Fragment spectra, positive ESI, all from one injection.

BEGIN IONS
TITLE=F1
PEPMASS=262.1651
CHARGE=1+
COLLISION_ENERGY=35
85.0285 100 C4H5O2+
262.1651 72 C12H24NO5+ (precursor)
145.0496 39 C6H9O4+
60.0808 13 C3H10N+
185.0809 7 C9H13O4+ loss of C3H11NO
86.0319 4
END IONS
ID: Level 3: CAR 5:0;O | C12H23NO5 | [M+H]+. It comes off at 126 s.

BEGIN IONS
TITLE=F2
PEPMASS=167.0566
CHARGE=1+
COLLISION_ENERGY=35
167.0565 100 C6H7N4O2+ (precursor)
124.0506 14 C5H6N3O+ loss of HNCO
142.0613 5
151.0755 4
150.0301 2 C6H4N3O2+ loss of NH3
126.0550 1
END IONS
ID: C6H7N4O2+; most likely C6H6N4O2 as [M+H]+. No structure assigned. Class: Imidazopyrimidines. Estimated probability 0.99. It comes off at 130 s.
Ranked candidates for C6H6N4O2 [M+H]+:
  8-Methylxanthine, Cc1nc2[nH]c(=O)[nH]c(=O)c2[nH]1 7%
  7-methylxanthine, Cn1cnc2nc(O)nc(O)c21 6%
  9-Methylxanthine, Cn1cnc2c(=O)[nH]c(=O)[nH]c21 5%
  something else 82%

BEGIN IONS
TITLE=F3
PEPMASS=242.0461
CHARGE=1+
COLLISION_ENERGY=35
152.0319 100 C5H7NNaO3+ loss of C3H6OS
108.0421 6 C4H7NNaO+
153.0357 4
END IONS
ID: C8H13NNaO4S+; most likely C8H13NO4S as [M+Na]+. No structure assigned. Class: Carboxylic acids and derivatives. Estimated probability 0.92. It comes off at 130 s.

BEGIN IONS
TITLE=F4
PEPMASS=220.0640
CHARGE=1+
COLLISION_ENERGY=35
88.0393 100 C3H6NO2+
130.0499 89 C5H8NO3+ loss of C3H6OS
84.0444 23 C4H6NO+
112.0394 6 C5H6NO2+
131.0533 5
114.0371 4 C5H8NS+
END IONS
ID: C8H14NO4S+; most likely C8H13NO4S as [M+H]+. No structure assigned. Class: Carboxylic acids and derivatives. Estimated probability 0.97. It comes off at 131 s.
Ranked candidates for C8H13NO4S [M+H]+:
  N-acetylalliin, C=CCS(=O)CC(NC(C)=O)C(=O)O 13%
  something else 87%

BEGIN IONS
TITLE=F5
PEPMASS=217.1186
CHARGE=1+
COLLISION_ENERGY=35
112.0758 100 C6H10NO+
130.0499 64 C5H8NO3+ loss of C4H9NO
129.1023 37 C6H13N2O+ loss of C3H4O3
157.0973 25 C7H13N2O2+ loss of C2H4O2
175.1079 25 C7H15N2O3+ loss of C2H2O
158.0813 25 C7H12NO3+ loss of C2H5NO
171.1129 22 C8H15N2O2+ loss of CH2O2
100.0757 10 C5H10NO+
111.0917 9 C6H11N2+
84.0444 9 C4H6NO+
113.0791 7
199.1080 6 C9H15N2O3+ loss of H2O
172.0611 5 C7H10NO4+ loss of C2H7N
72.0808 4 C4H10N+
END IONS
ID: C9H17N2O4+; most likely C9H16N2O4 as [M+H]+. No structure assigned. Class: Carboxylic acids and derivatives. Estimated probability 1.00. It comes off at 132 s.
Ranked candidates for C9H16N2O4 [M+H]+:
  N-acetyltheanine, CCNC(=O)CCC(NC(C)=O)C(=O)O 47%
  something else 53%

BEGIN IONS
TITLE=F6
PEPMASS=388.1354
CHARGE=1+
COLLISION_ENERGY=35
152.0707 100 C8H10NO2+
153.0741 10
END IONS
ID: Formula only (level 4): C15H21N3O9, [M+H]+. It comes off at 137 s.

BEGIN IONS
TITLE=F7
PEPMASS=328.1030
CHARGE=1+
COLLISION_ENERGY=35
152.0707 100 C8H10NO2+
153.0741 8
141.0185 7 C6H5O4+
85.0285 4 C4H5O2+
113.0235 4 C5H5O3+
110.0602 4 C6H8NO+
END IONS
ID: C14H17NO8, seen as [M+H]+. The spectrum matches Acetaminophen glucuronide, CC(=O)Nc1ccc(OC2OC(C(=O)O)C(O)C(O)C2O)cc1 (MSI level 2). Isomers are not excluded. Belongs to Organic oxygen compounds > Organooxygen compounds. It comes off at 137 s.

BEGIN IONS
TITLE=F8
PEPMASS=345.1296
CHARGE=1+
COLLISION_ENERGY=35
152.0708 100 C8H10NO2+
153.0741 9
141.0184 6 C6H5O4+
END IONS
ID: Acetaminophen glucuronide, CC(=O)Nc1ccc(OC2OC(C(=O)O)C(O)C(O)C2O)cc1 or a close isomer (C14H17NO8, [M+NH4]+). Estimated probability 0.96. It comes off at 137 s.
Ranked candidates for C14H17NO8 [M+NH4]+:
  Acetaminophen glucuronide, CC(=O)Nc1ccc(OC2OC(C(=O)O)C(O)C(O)C2O)cc1 96%
  something else 4%

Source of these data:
Instrument: Thermo Orbitrap Exploris 480
Study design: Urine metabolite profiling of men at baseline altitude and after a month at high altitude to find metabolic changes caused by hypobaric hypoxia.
Sample metadata: run type: pooled QC; chromatography: Reversed phase; ACQUITY UPLC HSS C18 (100 x 2.1mm,1.8um); material: Urine; sample source: Solvent Mixture
Data set: Urine Metabolite Profiling in Indian Male Population at High Altitude using Liquid Chromatography – Mass Spectrometry: A Longitudinal Pilot Study
Accession: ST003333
